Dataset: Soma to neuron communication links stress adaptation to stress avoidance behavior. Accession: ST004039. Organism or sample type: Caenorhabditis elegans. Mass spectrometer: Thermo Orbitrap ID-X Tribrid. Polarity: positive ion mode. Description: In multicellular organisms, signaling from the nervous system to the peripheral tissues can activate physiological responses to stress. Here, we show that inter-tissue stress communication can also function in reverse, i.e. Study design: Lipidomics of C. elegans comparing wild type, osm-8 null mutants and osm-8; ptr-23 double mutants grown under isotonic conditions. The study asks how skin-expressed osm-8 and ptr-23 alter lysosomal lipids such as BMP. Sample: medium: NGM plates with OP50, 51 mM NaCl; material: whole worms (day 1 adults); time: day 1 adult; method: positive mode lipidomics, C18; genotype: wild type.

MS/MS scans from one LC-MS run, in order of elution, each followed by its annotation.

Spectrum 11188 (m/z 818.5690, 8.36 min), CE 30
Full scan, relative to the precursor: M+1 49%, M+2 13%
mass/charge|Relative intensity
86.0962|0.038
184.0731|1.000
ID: Ion formula C47H81NO8P+; adduct and structure open. Likely class: Glycerophospholipids. Estimated probability 0.94.
Annotated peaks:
- 184.0731 = C5H15NO4P+

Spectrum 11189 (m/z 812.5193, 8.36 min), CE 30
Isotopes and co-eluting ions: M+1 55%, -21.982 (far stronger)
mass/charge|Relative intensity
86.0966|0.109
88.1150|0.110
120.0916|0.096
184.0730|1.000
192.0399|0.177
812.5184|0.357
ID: Ion formula C45H76NNaO8P+; adduct and structure open. This ion alone may not settle the call. Estimated probability 0.98.
Annotated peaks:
- 812.5184 = C45H76NNaO8P+ (precursor)
- 192.0399 = C4H12NNaO4P+
- 86.0966 = C5H12N+

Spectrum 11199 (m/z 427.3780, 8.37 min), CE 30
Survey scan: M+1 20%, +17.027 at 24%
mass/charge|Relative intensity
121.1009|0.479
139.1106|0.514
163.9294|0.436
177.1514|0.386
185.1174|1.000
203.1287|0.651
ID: C26H51O4+; most likely C26H50O4 as [M+H]+. No structure assigned. Estimated probability 0.96.
Annotated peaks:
- 185.1174 = C10H17O3+
- 139.1106 = C9H15O+
- 121.1009 = C9H13+
Chance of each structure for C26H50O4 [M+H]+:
- bis (2ethylhexyl) sebacate, CCCCC(CC)COC(=O)CCCCCCCCC(=O)OCC(CC)CCCC 22%
- Dioctyl sebacate, CCCCCCCCOC(=O)CCCCCCCCC(=O)OCCCCCCCC 9%
- something else 69%

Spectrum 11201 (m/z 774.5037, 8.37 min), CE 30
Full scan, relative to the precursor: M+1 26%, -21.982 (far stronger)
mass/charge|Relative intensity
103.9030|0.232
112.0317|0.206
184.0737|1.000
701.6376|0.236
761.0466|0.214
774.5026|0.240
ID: Ion formula C42H74NNaO8P+; adduct and structure open. This ion alone may not settle the call. Estimated probability 0.98.

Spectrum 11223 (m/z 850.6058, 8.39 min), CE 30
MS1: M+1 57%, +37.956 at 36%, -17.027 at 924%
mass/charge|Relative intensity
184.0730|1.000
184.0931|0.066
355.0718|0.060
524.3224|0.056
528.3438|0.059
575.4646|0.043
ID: No annotation.

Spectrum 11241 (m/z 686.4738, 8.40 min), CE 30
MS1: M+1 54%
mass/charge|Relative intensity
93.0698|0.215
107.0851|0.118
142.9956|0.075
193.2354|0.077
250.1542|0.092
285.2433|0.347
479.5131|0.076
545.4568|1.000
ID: [M+H]+ of PE 32:3, C37H68NO8P (rule-based lipid annotation).
Annotated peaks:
- 545.4568 = C35H61O4+
- 107.0851 = C8H11+
- 93.0698 = C7H9+

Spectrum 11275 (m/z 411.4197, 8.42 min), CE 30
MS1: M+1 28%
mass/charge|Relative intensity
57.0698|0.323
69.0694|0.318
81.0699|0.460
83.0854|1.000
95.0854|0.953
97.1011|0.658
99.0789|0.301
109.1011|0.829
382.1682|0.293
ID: C27H55O2+; most likely C27H54O2 as [M+H]+. No structure assigned. Estimated probability 0.91.
Annotated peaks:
- 109.1011 = C8H13+
- 97.1011 = C7H13+
- 95.0854 = C7H11+
- 83.0854 = C6H11+
- 81.0699 = C6H9+
- 69.0694 = C5H9+
- 57.0698 = C4H9+

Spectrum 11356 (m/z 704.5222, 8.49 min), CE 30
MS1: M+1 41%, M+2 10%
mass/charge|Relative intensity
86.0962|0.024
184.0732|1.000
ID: C38H75NO8P+; most likely C38H74NO8P as [M+H]+. No structure assigned. Estimated probability 0.96.
Annotated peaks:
- 184.0732 = C5H15NO4P+

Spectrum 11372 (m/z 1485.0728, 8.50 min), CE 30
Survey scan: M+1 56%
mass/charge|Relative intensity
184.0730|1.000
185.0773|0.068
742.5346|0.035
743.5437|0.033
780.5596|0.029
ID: Unknown.

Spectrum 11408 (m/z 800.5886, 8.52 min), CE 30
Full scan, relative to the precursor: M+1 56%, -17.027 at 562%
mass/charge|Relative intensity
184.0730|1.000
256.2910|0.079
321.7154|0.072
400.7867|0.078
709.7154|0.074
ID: No annotation.

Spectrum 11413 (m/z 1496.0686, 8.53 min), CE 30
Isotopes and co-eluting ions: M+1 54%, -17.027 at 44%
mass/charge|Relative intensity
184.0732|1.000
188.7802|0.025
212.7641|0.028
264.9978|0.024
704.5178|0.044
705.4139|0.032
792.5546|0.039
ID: Unknown.

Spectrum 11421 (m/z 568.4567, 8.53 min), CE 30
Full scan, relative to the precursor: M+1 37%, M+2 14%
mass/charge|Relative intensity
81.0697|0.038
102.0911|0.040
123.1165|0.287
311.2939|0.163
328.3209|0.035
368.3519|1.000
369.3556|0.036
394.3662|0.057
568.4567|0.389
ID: Ion formula probably C33H62NO6+. Estimated probability 0.85.
Annotated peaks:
- 568.4567 = C33H62NO6+ (precursor)
- 394.3662 = C25H48NO2+
- 368.3519 = C23H46NO2+
- 311.2939 = C20H39O2+
- 123.1165 = C9H15+
- 102.0911 = C5H12NO+

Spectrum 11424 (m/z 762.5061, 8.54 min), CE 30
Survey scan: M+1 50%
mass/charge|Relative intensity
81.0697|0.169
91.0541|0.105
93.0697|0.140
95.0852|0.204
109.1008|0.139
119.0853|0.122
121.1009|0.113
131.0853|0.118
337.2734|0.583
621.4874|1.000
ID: Lipid: PE 38:7 (C43H72NO8P, [M+H]+).
Annotated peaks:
- 621.4874 = C41H65O4+
- 337.2734 = C21H37O3+
- 131.0853 = C10H11+
- 121.1009 = C9H13+
- 119.0853 = C9H11+
- 109.1008 = C8H13+
- 95.0852 = C7H11+
- 93.0697 = C7H9+
- 91.0541 = C7H7+
- 81.0697 = C6H9+

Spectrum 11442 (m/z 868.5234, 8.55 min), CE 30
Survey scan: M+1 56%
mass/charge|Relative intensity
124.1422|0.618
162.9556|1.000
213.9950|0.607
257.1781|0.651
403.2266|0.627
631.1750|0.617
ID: No annotation.

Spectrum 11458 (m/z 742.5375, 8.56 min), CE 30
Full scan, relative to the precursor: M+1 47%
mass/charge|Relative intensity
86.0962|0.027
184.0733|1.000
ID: C41H77NO8P+; most likely C41H76NO8P as [M+H]+. No structure assigned. Estimated probability 0.95.
Annotated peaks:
- 184.0733 = C5H15NO4P+

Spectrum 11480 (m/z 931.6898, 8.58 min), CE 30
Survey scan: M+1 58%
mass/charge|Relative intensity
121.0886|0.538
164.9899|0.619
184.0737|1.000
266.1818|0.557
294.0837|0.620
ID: No confident match or formula.

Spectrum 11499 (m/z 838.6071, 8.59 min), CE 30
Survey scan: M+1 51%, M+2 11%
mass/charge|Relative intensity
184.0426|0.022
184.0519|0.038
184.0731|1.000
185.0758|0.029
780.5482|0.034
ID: No annotation.

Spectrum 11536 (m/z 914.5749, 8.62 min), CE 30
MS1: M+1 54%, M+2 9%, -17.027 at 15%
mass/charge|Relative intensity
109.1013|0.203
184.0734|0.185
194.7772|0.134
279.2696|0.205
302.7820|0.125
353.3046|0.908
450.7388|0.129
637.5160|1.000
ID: PI 39:6, C48H81O13P, [M+NH4]+; phosphatidylinositol by its class-specific fragments.
Annotated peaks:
- 353.3046 = C22H41O3+
- 109.1013 = C8H13+

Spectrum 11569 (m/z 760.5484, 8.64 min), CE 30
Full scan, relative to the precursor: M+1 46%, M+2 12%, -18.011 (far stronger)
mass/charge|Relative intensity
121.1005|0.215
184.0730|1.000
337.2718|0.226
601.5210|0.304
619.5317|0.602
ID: Ion formula C41H79NO9P+; adduct and structure open. Estimated probability 0.95.
Annotated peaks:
- 184.0730 = C5H15NO4P+
- 121.1005 = C9H13+

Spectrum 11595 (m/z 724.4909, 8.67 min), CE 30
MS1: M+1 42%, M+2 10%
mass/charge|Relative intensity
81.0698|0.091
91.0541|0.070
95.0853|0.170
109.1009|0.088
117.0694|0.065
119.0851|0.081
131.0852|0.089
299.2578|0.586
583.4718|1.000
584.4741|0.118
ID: Level 3: PE 35:5 | C40H70NO8P | [M+H]+.
Annotated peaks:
- 583.4718 = C38H63O4+
- 299.2578 = C18H35O3+
- 131.0852 = C10H11+
- 119.0851 = C9H11+
- 117.0694 = C9H9+
- 109.1009 = C8H13+
- 95.0853 = C7H11+
- 91.0541 = C7H7+
- 81.0698 = C6H9+
